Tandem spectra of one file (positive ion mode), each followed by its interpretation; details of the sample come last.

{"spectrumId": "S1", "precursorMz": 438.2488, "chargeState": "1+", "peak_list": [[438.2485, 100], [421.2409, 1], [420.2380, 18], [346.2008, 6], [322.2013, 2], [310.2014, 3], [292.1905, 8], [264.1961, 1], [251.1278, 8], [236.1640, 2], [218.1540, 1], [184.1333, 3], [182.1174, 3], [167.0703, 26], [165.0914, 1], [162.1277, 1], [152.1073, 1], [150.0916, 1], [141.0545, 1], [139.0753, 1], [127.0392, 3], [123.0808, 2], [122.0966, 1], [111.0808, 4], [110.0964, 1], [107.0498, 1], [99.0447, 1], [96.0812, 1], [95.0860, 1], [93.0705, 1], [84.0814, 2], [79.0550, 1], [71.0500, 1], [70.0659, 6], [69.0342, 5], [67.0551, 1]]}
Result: Ion C23H36NO7+, likely [M+H]+ of C23H35NO7; structure open. CE 27.5.
Peak assignments: m/z 69.0342 C4H5O+; m/z 70.0659 C4H8N+; m/z 79.0550 C6H7+; m/z 84.0814 C5H10N+; m/z 93.0705 C7H9+; m/z 99.0447 C5H7O2+; m/z 107.0498 C7H7O+; m/z 110.0964 C7H12N+; m/z 111.0808 C7H11O+; m/z 123.0808 C8H11O+; m/z 127.0392 C6H7O3+; m/z 139.0753 C8H11O2+; m/z 141.0545 C7H9O3+; m/z 167.0703 C9H11O3+; m/z 182.1174 C10H16NO2+; m/z 184.1333 C10H18NO2+; m/z 236.1640 C14H22NO2+; m/z 251.1278 C14H19O4+; m/z 264.1961 C16H26NO2+; m/z 292.1905 C17H26NO3+; m/z 310.2014 C17H28NO4+; m/z 322.2013 C18H28NO4+; m/z 346.2008 C20H28NO4+ (C3H8O3 lost); m/z 420.2380 C23H34NO6+ (H2O lost); m/z 438.2485 C23H36NO7+ (precursor)
Structure candidates for C23H35NO7 [M+H]+, most likely first: COC1=C(C)C(=O)OC1C(O)C(C)C1C(O)CCCN2C(C3CC(C)C(=O)O3)CCC12 (in silico): 7%; COC1=C(C)C(=O)OC12C(O)C(C)C1C3CCC(C4CC(C)C(O)O4)N3CCCC12O (in silico): 5%; other: 88%

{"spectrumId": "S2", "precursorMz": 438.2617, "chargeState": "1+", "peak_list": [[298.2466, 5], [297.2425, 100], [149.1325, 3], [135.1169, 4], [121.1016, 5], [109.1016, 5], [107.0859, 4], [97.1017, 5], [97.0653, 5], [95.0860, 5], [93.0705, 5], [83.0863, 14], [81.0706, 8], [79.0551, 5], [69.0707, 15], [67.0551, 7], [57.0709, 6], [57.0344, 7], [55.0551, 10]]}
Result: [M+H]+ of LPE 15:1, C20H40NO7P (rule-based lipid annotation). CE 27.5.
Peak assignments: m/z 55.0551 C4H7+; m/z 57.0344 C3H5O+; m/z 57.0709 C4H9+; m/z 67.0551 C5H7+; m/z 69.0707 C5H9+; m/z 79.0551 C6H7+; m/z 81.0706 C6H9+; m/z 83.0863 C6H11+; m/z 93.0705 C7H9+; m/z 95.0860 C7H11+; m/z 97.0653 C6H9O+; m/z 97.1017 C7H13+; m/z 107.0859 C8H11+; m/z 109.1016 C8H13+; m/z 121.1016 C9H13+; m/z 297.2425 C18H33O3+

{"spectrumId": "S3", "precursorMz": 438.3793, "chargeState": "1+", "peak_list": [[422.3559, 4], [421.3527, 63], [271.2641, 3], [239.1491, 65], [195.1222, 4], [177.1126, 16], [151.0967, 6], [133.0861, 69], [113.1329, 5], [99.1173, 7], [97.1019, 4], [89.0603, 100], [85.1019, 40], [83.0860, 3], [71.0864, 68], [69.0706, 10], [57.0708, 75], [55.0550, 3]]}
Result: Ion C23H52NO6+, likely [M+NH4]+ of C23H48O6; structure open. Likely class: Organooxygen compounds. CE 27.5.
Peak assignments: m/z 57.0708 C4H9+; m/z 69.0706 C5H9+; m/z 71.0864 C5H11+; m/z 85.1019 C6H13+; m/z 97.1019 C7H13+; m/z 99.1173 C7H15+; m/z 113.1329 C8H17+; m/z 151.0967 C6H15O4+; m/z 239.1491 C10H23O6+; m/z 421.3527 C23H49O6+ (NH3 lost)
Structure candidates for C23H48O6 [M+NH4]+, most likely first: 2-[2-[2-[2-(2-tridecoxyethoxy)ethoxy]ethoxy]ethoxy]ethanol, CCCCCCCCCCCCCOCCOCCOCCOCCOCCO: 30%; other: 70%

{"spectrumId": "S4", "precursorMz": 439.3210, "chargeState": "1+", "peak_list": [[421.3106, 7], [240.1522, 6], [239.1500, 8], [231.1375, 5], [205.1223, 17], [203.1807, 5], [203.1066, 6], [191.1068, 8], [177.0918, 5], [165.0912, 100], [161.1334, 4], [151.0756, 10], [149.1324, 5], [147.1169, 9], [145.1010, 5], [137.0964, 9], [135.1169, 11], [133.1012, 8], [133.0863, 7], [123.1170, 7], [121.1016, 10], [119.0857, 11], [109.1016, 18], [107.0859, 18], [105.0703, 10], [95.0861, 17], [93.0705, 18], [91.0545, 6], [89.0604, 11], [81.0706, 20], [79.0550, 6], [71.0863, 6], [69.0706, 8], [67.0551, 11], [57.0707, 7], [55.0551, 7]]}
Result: Composition C29H43O3+; not identified further. Likely class: Prenol lipids. CE 27.5.
Peak assignments: m/z 55.0551 C4H7+; m/z 57.0707 C4H9+; m/z 67.0551 C5H7+; m/z 69.0706 C5H9+; m/z 71.0863 C5H11+; m/z 79.0550 C6H7+; m/z 81.0706 C6H9+; m/z 91.0545 C7H7+; m/z 93.0705 C7H9+; m/z 95.0861 C7H11+; m/z 105.0703 C8H9+; m/z 107.0859 C8H11+; m/z 109.1016 C8H13+; m/z 119.0857 C9H11+; m/z 121.1016 C9H13+; m/z 123.1170 C9H15+; m/z 133.1012 C10H13+; m/z 135.1169 C10H15+; m/z 137.0964 C9H13O+; m/z 145.1010 C11H13+; m/z 147.1169 C11H15+; m/z 149.1324 C11H17+; m/z 151.0756 C9H11O2+; m/z 161.1334 C12H17+; m/z 165.0912 C10H13O2+; m/z 177.0918 C11H13O2+; m/z 191.1068 C12H15O2+; m/z 203.1066 C13H15O2+; m/z 205.1223 C13H17O2+; m/z 231.1375 C15H19O2+; m/z 421.3106 C29H41O2+ (H2O lost)

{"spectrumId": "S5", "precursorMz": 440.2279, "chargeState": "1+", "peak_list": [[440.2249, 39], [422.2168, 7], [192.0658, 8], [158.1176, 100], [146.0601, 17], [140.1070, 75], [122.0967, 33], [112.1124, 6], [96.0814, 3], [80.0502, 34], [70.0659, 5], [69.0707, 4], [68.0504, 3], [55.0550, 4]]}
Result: Ion C22H34NO8+, likely [M+H]+ of C22H33NO8; structure open. CE 27.5.
Peak assignments: m/z 69.0707 C5H9+; m/z 70.0659 C4H8N+; m/z 80.0502 C5H6N+; m/z 112.1124 C7H14N+; m/z 122.0967 C8H12N+; m/z 140.1070 C8H14NO+; m/z 146.0601 C9H8NO+; m/z 158.1176 C8H16NO2+; m/z 192.0658 C10H10NO3+; m/z 422.2168 C22H32NO7+ (H2O lost); m/z 440.2249 C22H34NO8+ (precursor)

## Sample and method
Organism listed for the study: Stemona japonica
Mass spectrometer: Q Exactive
Title: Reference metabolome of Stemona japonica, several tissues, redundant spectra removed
